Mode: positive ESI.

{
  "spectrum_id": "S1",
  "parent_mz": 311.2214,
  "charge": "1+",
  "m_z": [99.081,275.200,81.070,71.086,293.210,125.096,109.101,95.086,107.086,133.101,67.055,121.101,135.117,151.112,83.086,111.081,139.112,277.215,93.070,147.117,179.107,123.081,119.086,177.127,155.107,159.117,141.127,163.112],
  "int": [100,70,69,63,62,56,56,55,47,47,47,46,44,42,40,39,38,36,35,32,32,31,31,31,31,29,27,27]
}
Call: Composition C18H31O4+; not identified further. (p = 1.00). Eluted at 4.4 min.
Peak formulas, by exact mass: 67.055 = C5H7+; 71.086 = C5H11+; 81.070 = C6H9+; 83.086 = C6H11+; 93.070 = C7H9+; 95.086 = C7H11+; 99.081 = C6H11O+; 107.086 = C8H11+; 109.101 = C8H13+; 111.081 = C7H11O+; 119.086 = C9H11+; 121.101 = C9H13+; 123.081 = C8H11O+; 125.096 = C8H13O+; 133.101 = C10H13+; 135.117 = C10H15+; 139.112 = C9H15O+; 141.127 = C9H17O+; 147.117 = C11H15+; 151.112 = C10H15O+; 155.107 = C9H15O2+; 159.117 = C12H15+; 163.112 = C11H15O+; 177.127 = C12H17O+; 179.107 = C11H15O2+

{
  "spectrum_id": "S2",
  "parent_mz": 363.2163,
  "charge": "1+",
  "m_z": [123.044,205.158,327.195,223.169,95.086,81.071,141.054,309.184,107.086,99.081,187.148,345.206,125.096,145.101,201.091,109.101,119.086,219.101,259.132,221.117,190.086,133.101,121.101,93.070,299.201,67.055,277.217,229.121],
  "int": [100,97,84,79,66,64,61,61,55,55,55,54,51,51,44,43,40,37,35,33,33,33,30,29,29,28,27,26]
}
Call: C21H31O5+; most likely C21H30O5 as [M+H]+. No structure assigned. (p = 0.92). Eluted at 4.1 min.
Chance of each structure for C21H30O5 [M+H]+: 0.08 Tricycloalternarene K, CC(CCCC(C)C1=CCC2(C)OC3=C(CC12)C(=O)CCC3O)C(=O)O; 0.04 CC(CCCC(C)C1=CCC2(C)OC3=C(CC12)C(=O)C(O)CC3)C(=O)O; 0.03 CC(C=O)=CCCC(C)C1=CCC(C)(O)C1CC1=C(O)CCC(O)C1=O; 0.85 none of these
Peak formulas, by exact mass: 67.055 = C5H7+; 81.071 = C6H9+; 93.070 = C7H9+; 95.086 = C7H11+; 99.081 = C6H11O+; 107.086 = C8H11+; 109.101 = C8H13+; 119.086 = C9H11+; 121.101 = C9H13+; 123.044 = C7H7O2+; 125.096 = C8H13O+; 133.101 = C10H13+; 141.054 = C7H9O3+; 145.101 = C11H13+; 187.148 = C14H19+; 201.091 = C13H13O2+; 205.158 = C14H21O+; 221.117 = C13H17O3+; 277.217 = C18H29O2+ (loss of C3H2O3); 299.201 = C20H27O2+ (loss of CH2O2 + H2O); 345.206 = C21H29O4+ (loss of H2O)

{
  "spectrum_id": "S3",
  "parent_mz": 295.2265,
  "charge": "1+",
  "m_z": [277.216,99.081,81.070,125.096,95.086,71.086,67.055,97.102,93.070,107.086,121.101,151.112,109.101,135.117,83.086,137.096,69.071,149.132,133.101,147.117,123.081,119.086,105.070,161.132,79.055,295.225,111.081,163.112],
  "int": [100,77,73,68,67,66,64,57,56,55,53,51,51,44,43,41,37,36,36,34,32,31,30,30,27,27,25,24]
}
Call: Composition C18H31O3+; not identified further. (p = 1.00). Eluted at 4.0 min.
Peak formulas, by exact mass: 67.055 = C5H7+; 69.071 = C5H9+; 71.086 = C5H11+; 79.055 = C6H7+; 81.070 = C6H9+; 83.086 = C6H11+; 93.070 = C7H9+; 95.086 = C7H11+; 97.102 = C7H13+; 99.081 = C6H11O+; 105.070 = C8H9+; 107.086 = C8H11+; 109.101 = C8H13+; 111.081 = C7H11O+; 119.086 = C9H11+; 121.101 = C9H13+; 123.081 = C8H11O+; 125.096 = C8H13O+; 133.101 = C10H13+; 135.117 = C10H15+; 137.096 = C9H13O+; 147.117 = C11H15+; 149.132 = C11H17+; 151.112 = C10H15O+; 161.132 = C12H17+; 163.112 = C11H15O+; 277.216 = C18H29O2+ (loss of H2O); 295.225 = precursor

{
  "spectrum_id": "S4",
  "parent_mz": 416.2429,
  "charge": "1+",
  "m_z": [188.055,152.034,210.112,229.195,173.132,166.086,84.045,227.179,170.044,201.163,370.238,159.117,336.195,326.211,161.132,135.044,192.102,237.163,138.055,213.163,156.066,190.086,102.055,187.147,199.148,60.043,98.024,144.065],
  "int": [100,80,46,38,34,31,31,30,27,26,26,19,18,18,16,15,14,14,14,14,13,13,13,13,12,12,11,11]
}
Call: C24H34NO5+; most likely C24H33NO5 as [M+H]+. No structure assigned. (p = 0.98). Eluted at 4.3 min.
Peak formulas, by exact mass: 84.045 = C4H6NO+; 98.024 = C4H4NO2+; 102.055 = C4H8NO2+; 135.044 = C8H7O2+; 138.055 = C7H8NO2+; 144.065 = C6H10NO3+; 152.034 = C7H6NO3+; 156.066 = C7H10NO3+; 159.117 = C12H15+; 161.132 = C12H17+; 166.086 = C9H12NO2+; 170.044 = C7H8NO4+; 173.132 = C13H17+; 188.055 = C7H10NO5+; 190.086 = C11H12NO2+; 192.102 = C11H14NO2+; 199.148 = C15H19+; 210.112 = C11H16NO3+; 213.163 = C16H21+; 227.179 = C17H23+; 229.195 = C17H25+; 237.163 = C18H21+; 336.195 = C19H28O5+•; 370.238 = C23H32NO3+ (loss of CH2O2)

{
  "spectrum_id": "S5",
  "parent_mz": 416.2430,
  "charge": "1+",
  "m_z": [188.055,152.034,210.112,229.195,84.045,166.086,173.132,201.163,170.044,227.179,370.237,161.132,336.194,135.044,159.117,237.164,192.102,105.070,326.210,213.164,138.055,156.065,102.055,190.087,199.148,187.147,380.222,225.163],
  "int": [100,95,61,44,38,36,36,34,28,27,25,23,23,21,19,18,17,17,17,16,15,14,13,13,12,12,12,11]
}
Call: C24H34NO5+; most likely C24H33NO5 as [M+H]+. No structure assigned. (p = 0.98). Eluted at 4.6 min.
Peak formulas, by exact mass: 84.045 = C4H6NO+; 102.055 = C4H8NO2+; 105.070 = C8H9+; 135.044 = C8H7O2+; 138.055 = C7H8NO2+; 152.034 = C7H6NO3+; 156.065 = C7H10NO3+; 159.117 = C12H15+; 161.132 = C12H17+; 166.086 = C9H12NO2+; 170.044 = C7H8NO4+; 173.132 = C13H17+; 188.055 = C7H10NO5+; 190.087 = C11H12NO2+; 192.102 = C11H14NO2+; 199.148 = C15H19+; 201.163 = C15H21+; 210.112 = C11H16NO3+; 213.164 = C16H21+; 229.195 = C17H25+; 237.164 = C18H21+; 326.210 = C18H30O5+•; 336.194 = C19H28O5+•

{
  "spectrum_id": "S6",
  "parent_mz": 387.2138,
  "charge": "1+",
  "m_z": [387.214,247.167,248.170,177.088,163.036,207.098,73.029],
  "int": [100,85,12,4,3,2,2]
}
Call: C21H32NaO5+; most likely C21H32O5 as [M+Na]+. No structure assigned. (p = 0.98). Eluted at 3.9 min.
Chance of each structure for C21H32O5 [M+Na]+: 0.22 Talarolutin B, CC1CC(=O)C2=C(O1)OC1(C)CCC3C(C)(C)C(O)CC(O)C3(C)C1C2; 0.11 Tricycloalternarene 6a, CC(CCC(O)C(C)(C)O)C1=CCC2(C)OC3=C(CC12)C(=O)CCC3O; 0.11 Tricycloalternarene E, CC(CO)CCCC(C)C1=CCC2(C)OC3=C(CC12O)C(=O)C(O)CC3; 0.08 Tricycloalternarene 6b, CC(CCC(O)C(C)(C)O)C1=CCC2(C)OC3=C(CC12)C(=O)C(O)CC3; 0.48 none of these
Peak formulas, by exact mass: 177.088 = C9H14NaO2+; 247.167 = C14H24NaO2+; 387.214 = precursor

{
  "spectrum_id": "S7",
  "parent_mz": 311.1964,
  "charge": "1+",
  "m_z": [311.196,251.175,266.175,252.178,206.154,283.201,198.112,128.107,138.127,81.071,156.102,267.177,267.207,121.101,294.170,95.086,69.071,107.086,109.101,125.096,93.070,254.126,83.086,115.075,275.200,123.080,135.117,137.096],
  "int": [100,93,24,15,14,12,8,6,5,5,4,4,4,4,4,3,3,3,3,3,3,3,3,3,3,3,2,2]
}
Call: C16H27N2O4+; most likely C16H26N2O4 as [M+H]+. No structure assigned. (p = 0.91). Eluted at 4.1 min.
Peak formulas, by exact mass: 81.071 = C6H9+; 128.107 = C7H14NO+; 138.127 = C9H16N+; 156.102 = C8H14NO2+; 198.112 = C10H16NO3+; 206.154 = C13H20NO+; 251.175 = C14H23N2O2+ (loss of C2H4O2); 267.207 = C15H27N2O2+ (loss of CO2); 311.196 = precursor

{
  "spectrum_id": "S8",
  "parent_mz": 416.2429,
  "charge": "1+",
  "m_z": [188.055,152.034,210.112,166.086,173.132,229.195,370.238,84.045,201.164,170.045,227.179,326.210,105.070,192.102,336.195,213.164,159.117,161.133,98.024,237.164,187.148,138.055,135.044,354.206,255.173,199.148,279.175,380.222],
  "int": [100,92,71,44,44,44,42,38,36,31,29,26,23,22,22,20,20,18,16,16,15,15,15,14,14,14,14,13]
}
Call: C24H34NO5+; most likely C24H33NO5 as [M+H]+. No structure assigned. (p = 0.99). Eluted at 4.4 min.
Peak formulas, by exact mass: 84.045 = C4H6NO+; 98.024 = C4H4NO2+; 105.070 = C8H9+; 135.044 = C8H7O2+; 138.055 = C7H8NO2+; 152.034 = C7H6NO3+; 159.117 = C12H15+; 161.133 = C12H17+; 166.086 = C9H12NO2+; 170.045 = C7H8NO4+; 173.132 = C13H17+; 187.148 = C14H19+; 188.055 = C7H10NO5+; 192.102 = C11H14NO2+; 199.148 = C15H19+; 201.164 = C15H21+; 210.112 = C11H16NO3+; 213.164 = C16H21+; 227.179 = C17H23+; 229.195 = C17H25+; 237.164 = C18H21+; 279.175 = C20H23O+; 326.210 = C18H30O5+•; 370.238 = C23H32NO3+ (loss of CH2O2); 380.222 = C24H30NO3+ (loss of 2 H2O)

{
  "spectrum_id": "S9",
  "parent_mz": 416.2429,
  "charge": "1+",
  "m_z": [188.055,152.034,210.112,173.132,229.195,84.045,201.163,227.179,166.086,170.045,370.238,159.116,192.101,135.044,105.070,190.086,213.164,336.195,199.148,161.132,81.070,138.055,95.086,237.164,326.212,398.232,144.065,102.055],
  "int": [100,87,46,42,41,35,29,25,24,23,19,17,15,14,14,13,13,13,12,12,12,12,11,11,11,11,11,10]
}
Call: C24H34NO5+; most likely C24H33NO5 as [M+H]+. No structure assigned. (p = 0.98). Eluted at 4.4 min.
Peak formulas, by exact mass: 81.070 = C6H9+; 84.045 = C4H6NO+; 95.086 = C7H11+; 102.055 = C4H8NO2+; 105.070 = C8H9+; 135.044 = C8H7O2+; 138.055 = C7H8NO2+; 144.065 = C6H10NO3+; 152.034 = C7H6NO3+; 159.116 = C12H15+; 161.132 = C12H17+; 166.086 = C9H12NO2+; 170.045 = C7H8NO4+; 173.132 = C13H17+; 188.055 = C7H10NO5+; 190.086 = C11H12NO2+; 199.148 = C15H19+; 201.163 = C15H21+; 210.112 = C11H16NO3+; 213.164 = C16H21+; 227.179 = C17H23+; 237.164 = C18H21+; 326.212 = C21H28NO2+ (loss of C3H6O3); 370.238 = C23H32NO3+ (loss of CH2O2)

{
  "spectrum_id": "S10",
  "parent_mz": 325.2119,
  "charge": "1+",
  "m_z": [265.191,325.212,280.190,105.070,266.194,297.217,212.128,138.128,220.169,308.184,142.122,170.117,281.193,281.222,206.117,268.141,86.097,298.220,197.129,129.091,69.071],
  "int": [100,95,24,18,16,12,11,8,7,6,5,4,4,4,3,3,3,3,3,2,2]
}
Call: C17H29N2O4+; most likely C17H28N2O4 as [M+H]+. No structure assigned. (p = 0.98). Eluted at 4.6 min.
Peak formulas, by exact mass: 105.070 = C8H9+; 138.128 = C9H16N+; 142.122 = C8H16NO+; 170.117 = C9H16NO2+; 212.128 = C11H18NO3+; 220.169 = C14H22NO+; 265.191 = C15H25N2O2+ (loss of C2H4O2); 325.212 = precursor

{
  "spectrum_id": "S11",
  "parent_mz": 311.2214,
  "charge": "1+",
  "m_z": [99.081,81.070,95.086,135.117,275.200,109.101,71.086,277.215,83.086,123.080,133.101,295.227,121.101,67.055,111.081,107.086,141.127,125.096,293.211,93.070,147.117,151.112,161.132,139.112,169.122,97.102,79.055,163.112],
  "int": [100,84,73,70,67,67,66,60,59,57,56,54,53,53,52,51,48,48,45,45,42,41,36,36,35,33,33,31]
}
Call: Composition C18H31O4+; not identified further. (p = 1.00). Eluted at 4.5 min.
Peak formulas, by exact mass: 67.055 = C5H7+; 71.086 = C5H11+; 79.055 = C6H7+; 81.070 = C6H9+; 83.086 = C6H11+; 93.070 = C7H9+; 95.086 = C7H11+; 97.102 = C7H13+; 99.081 = C6H11O+; 107.086 = C8H11+; 109.101 = C8H13+; 111.081 = C7H11O+; 121.101 = C9H13+; 123.080 = C8H11O+; 125.096 = C8H13O+; 133.101 = C10H13+; 135.117 = C10H15+; 139.112 = C9H15O+; 141.127 = C9H17O+; 147.117 = C11H15+; 151.112 = C10H15O+; 161.132 = C12H17+; 163.112 = C11H15O+; 169.122 = C10H17O2+; 293.211 = C18H29O3+ (loss of H2O)

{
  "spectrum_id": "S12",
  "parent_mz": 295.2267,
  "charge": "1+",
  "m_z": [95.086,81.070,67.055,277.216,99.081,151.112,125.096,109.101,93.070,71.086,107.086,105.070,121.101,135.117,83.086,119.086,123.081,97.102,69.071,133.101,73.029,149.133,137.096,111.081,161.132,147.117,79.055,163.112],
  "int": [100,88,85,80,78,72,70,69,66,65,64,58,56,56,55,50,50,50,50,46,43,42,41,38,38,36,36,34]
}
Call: Composition C18H31O3+; not identified further. (p = 1.00). Eluted at 4.1 min.
Peak formulas, by exact mass: 67.055 = C5H7+; 69.071 = C5H9+; 71.086 = C5H11+; 73.029 = C3H5O2+; 79.055 = C6H7+; 81.070 = C6H9+; 83.086 = C6H11+; 93.070 = C7H9+; 95.086 = C7H11+; 97.102 = C7H13+; 99.081 = C6H11O+; 105.070 = C8H9+; 107.086 = C8H11+; 109.101 = C8H13+; 111.081 = C7H11O+; 119.086 = C9H11+; 121.101 = C9H13+; 123.081 = C8H11O+; 125.096 = C8H13O+; 133.101 = C10H13+; 135.117 = C10H15+; 137.096 = C9H13O+; 147.117 = C11H15+; 149.133 = C11H17+; 151.112 = C10H15O+; 161.132 = C12H17+; 163.112 = C11H15O+; 277.216 = C18H29O2+ (loss of H2O)

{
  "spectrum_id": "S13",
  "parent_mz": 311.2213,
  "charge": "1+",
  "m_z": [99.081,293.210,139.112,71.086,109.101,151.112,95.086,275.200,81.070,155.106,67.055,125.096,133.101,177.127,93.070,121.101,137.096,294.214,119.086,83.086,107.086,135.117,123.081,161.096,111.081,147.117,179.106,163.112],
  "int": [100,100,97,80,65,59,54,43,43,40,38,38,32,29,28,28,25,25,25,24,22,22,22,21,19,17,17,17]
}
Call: Composition C18H31O4+; not identified further. (p = 1.00). Eluted at 4.3 min.
Peak formulas, by exact mass: 67.055 = C5H7+; 71.086 = C5H11+; 81.070 = C6H9+; 83.086 = C6H11+; 93.070 = C7H9+; 95.086 = C7H11+; 99.081 = C6H11O+; 107.086 = C8H11+; 109.101 = C8H13+; 111.081 = C7H11O+; 119.086 = C9H11+; 121.101 = C9H13+; 123.081 = C8H11O+; 125.096 = C8H13O+; 133.101 = C10H13+; 135.117 = C10H15+; 137.096 = C9H13O+; 139.112 = C9H15O+; 147.117 = C11H15+; 151.112 = C10H15O+; 155.106 = C9H15O2+; 161.096 = C11H13O+; 163.112 = C11H15O+; 177.127 = C12H17O+; 179.106 = C11H15O2+

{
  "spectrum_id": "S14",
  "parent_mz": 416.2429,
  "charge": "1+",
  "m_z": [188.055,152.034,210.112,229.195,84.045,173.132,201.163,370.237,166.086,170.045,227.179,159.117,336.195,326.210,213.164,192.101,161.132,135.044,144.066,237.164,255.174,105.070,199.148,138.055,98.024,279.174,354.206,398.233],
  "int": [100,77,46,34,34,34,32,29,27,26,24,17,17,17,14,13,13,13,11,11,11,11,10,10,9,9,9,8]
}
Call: C24H34NO5+; most likely C24H33NO5 as [M+H]+. No structure assigned. (p = 0.98). Eluted at 4.2 min.
Peak formulas, by exact mass: 84.045 = C4H6NO+; 98.024 = C4H4NO2+; 105.070 = C8H9+; 135.044 = C8H7O2+; 138.055 = C7H8NO2+; 144.066 = C6H10NO3+; 152.034 = C7H6NO3+; 159.117 = C12H15+; 161.132 = C12H17+; 166.086 = C9H12NO2+; 170.045 = C7H8NO4+; 173.132 = C13H17+; 188.055 = C7H10NO5+; 192.101 = C11H14NO2+; 199.148 = C15H19+; 201.163 = C15H21+; 210.112 = C11H16NO3+; 213.164 = C16H21+; 229.195 = C17H25+; 237.164 = C18H21+; 255.174 = C18H23O+; 279.174 = C20H23O+; 326.210 = C18H30O5+•; 336.195 = C19H28O5+•; 398.233 = C24H32NO4+ (loss of H2O)

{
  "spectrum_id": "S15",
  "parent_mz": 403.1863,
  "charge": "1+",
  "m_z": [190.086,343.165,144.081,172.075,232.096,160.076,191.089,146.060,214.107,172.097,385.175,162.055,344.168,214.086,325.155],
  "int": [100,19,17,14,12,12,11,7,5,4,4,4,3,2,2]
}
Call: C21H27N2O6+; most likely C21H26N2O6 as [M+H]+. No structure assigned. (p = 0.91). Eluted at 4.1 min.
Peak formulas, by exact mass: 144.081 = C10H10N+; 146.060 = C9H8NO+; 160.076 = C10H10NO+; 172.075 = C11H10NO+; 172.097 = C8H14NO3+; 190.086 = C11H12NO2+; 214.107 = C10H16NO4+; 232.096 = C13H14NO3+

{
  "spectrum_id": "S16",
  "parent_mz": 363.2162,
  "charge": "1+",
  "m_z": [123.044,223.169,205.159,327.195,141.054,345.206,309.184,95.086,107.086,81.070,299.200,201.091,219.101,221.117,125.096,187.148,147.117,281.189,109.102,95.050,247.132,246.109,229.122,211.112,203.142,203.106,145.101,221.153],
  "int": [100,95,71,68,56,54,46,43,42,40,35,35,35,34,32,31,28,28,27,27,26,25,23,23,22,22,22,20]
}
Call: C21H31O5+; most likely C21H30O5 as [M+H]+. No structure assigned. (p = 0.96). Eluted at 4.1 min.
Chance of each structure for C21H30O5 [M+H]+: 0.08 Tricycloalternarene K, CC(CCCC(C)C1=CCC2(C)OC3=C(CC12)C(=O)CCC3O)C(=O)O; 0.04 CC(CCCC(C)C1=CCC2(C)OC3=C(CC12)C(=O)C(O)CC3)C(=O)O; 0.03 CC(C=O)=CCCC(C)C1=CCC(C)(O)C1CC1=C(O)CCC(O)C1=O; 0.85 none of these
Peak formulas, by exact mass: 81.070 = C6H9+; 95.050 = C6H7O+; 95.086 = C7H11+; 107.086 = C8H11+; 109.102 = C8H13+; 123.044 = C7H7O2+; 125.096 = C8H13O+; 141.054 = C7H9O3+; 145.101 = C11H13+; 147.117 = C11H15+; 187.148 = C14H19+; 201.091 = C13H13O2+; 203.106 = C13H15O2+; 205.159 = C14H21O+; 221.117 = C13H17O3+; 223.169 = C14H23O2+; 229.122 = C15H17O2+; 247.132 = C15H19O3+; 345.206 = C21H29O4+ (loss of H2O)

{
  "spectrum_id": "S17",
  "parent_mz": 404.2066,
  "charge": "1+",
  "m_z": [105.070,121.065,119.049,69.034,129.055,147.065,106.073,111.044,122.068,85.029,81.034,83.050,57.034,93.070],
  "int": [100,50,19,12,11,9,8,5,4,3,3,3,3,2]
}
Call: Composition C22H30NO6+; not identified further. (p = 1.00). Eluted at 4.4 min.
Peak formulas, by exact mass: 69.034 = C4H5O+; 105.070 = C8H9+; 111.044 = C6H7O2+; 119.049 = C8H7O+; 121.065 = C8H9O+; 129.055 = C6H9O3+; 147.065 = C6H11O4+

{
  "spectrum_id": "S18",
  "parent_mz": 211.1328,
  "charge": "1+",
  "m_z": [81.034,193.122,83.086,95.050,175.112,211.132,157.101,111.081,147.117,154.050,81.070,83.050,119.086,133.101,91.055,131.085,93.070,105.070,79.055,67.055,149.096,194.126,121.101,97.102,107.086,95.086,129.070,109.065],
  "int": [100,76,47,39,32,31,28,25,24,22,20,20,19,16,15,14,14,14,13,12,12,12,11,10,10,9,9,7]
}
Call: Composition C12H19O3+; not identified further. (p = 1.00). Eluted at 4.3 min.
Peak formulas, by exact mass: 67.055 = C5H7+; 79.055 = C6H7+; 81.034 = C5H5O+; 81.070 = C6H9+; 83.050 = C5H7O+; 83.086 = C6H11+; 91.055 = C7H7+; 93.070 = C7H9+; 95.050 = C6H7O+; 95.086 = C7H11+; 97.102 = C7H13+; 105.070 = C8H9+; 107.086 = C8H11+; 109.065 = C7H9O+; 111.081 = C7H11O+; 119.086 = C9H11+ (loss of C3H8O3); 121.101 = C9H13+ (loss of C3H6O3); 129.070 = C10H9+ (loss of C2H10O3); 131.085 = C10H11+ (loss of C2H8O3); 133.101 = C10H13+ (loss of C2H6O3); 147.117 = C11H15+ (loss of CH2O2 + H2O); 149.096 = C10H13O+ (loss of C2H6O2); 157.101 = C12H13+ (loss of 3 H2O); 175.112 = C12H15O+ (loss of 2 H2O); 193.122 = C12H17O2+ (loss of H2O); 211.132 = precursor

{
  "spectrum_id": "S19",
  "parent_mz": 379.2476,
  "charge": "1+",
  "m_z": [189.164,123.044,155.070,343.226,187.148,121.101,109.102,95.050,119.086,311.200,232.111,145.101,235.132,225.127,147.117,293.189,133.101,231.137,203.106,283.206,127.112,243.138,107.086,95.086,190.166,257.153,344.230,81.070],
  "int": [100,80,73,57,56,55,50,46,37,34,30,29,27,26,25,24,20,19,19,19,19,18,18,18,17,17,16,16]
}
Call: C22H35O5+; most likely C22H34O5 as [M+H]+. No structure assigned. (p = 0.97). Eluted at 4.2 min.
Peak formulas, by exact mass: 81.070 = C6H9+; 95.050 = C6H7O+; 95.086 = C7H11+; 107.086 = C8H11+; 109.102 = C8H13+; 119.086 = C9H11+; 121.101 = C9H13+; 123.044 = C7H7O2+; 127.112 = C8H15O+; 133.101 = C10H13+; 145.101 = C11H13+; 147.117 = C11H15+; 155.070 = C8H11O3+; 187.148 = C14H19+; 189.164 = C14H21+; 283.206 = C20H27O+ (loss of C2H8O4); 311.200 = C21H27O2+ (loss of CH8O3)

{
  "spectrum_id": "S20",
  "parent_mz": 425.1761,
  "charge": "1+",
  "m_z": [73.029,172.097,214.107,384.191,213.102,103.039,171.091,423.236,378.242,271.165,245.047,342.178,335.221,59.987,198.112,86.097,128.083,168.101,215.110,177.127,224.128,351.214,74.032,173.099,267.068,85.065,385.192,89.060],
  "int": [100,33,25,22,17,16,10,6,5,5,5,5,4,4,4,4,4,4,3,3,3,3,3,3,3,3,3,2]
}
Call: Unassigned. Eluted at 4.0 min.

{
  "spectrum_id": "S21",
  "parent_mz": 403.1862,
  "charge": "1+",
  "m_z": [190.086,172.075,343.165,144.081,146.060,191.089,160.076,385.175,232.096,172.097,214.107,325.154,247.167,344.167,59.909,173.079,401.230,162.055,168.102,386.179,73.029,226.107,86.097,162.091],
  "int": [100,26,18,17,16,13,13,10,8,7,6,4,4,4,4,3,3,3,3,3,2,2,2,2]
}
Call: C21H27N2O6+; most likely C21H26N2O6 as [M+H]+. No structure assigned. (p = 0.91). Eluted at 4.2 min.
Peak formulas, by exact mass: 144.081 = C10H10N+; 146.060 = C9H8NO+; 160.076 = C10H10NO+; 172.075 = C11H10NO+; 172.097 = C8H14NO3+; 190.086 = C11H12NO2+; 214.107 = C10H16NO4+; 232.096 = C13H14NO3+

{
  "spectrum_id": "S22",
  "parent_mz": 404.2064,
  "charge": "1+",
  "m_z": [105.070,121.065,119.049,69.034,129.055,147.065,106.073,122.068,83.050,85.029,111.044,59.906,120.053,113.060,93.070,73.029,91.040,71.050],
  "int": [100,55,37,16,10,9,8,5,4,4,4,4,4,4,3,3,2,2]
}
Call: C22H30NO6+; most likely C22H26O6 as [M+NH4]+. No structure assigned. (p = 0.96). Eluted at 4.5 min.
Chance of each structure for C22H26O6 [M+NH4]+: 0.47 Cc1ccc(C2OC3COC(c4ccc(C)cc4)OC3C(C(O)CO)O2)cc1; 0.09 Cc1ccc(C2OCC(C(O)C(O)C3COC(c4ccc(C)cc4)O3)O2)cc1; 0.04 Cc1ccccc1C1OC2COC(c3ccccc3C)OC2C(C(O)CO)O1; 0.03 Cc1ccc(C2OCC(C3OC(c4ccc(C)cc4)OC3C(O)CO)O2)cc1; 0.37 none of these
Peak formulas, by exact mass: 69.034 = C4H5O+; 83.050 = C5H7O+; 85.029 = C4H5O2+; 105.070 = C8H9+; 111.044 = C6H7O2+; 119.049 = C8H7O+; 121.065 = C8H9O+; 129.055 = C6H9O3+; 147.065 = C6H11O4+

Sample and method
Organisms in the study include: Alternaria sp. CIGOM4, Penicillium echinulatum CONTIG4, Biatriospora sp. CIGOM2, Penicillium sp. CIGOM10
Mass spectrometer: Q Exactive Plus
Study design: Fungal strains from deep-sea sediments of the Gulf of Mexico were grown on rice medium under different temperature and light conditions (OSMAC) to explore chemical diversity and antimicrobial potential. Extracts were profiled by LC-MS/MS and molecular networking.
Run details: material: fungal solid rice culture extract; extract: methanol-chloroform 1:1, defatted with hexane
Study: SELECTED DEEP SEA SEDIMENT FUNGI CIGOM 20211012
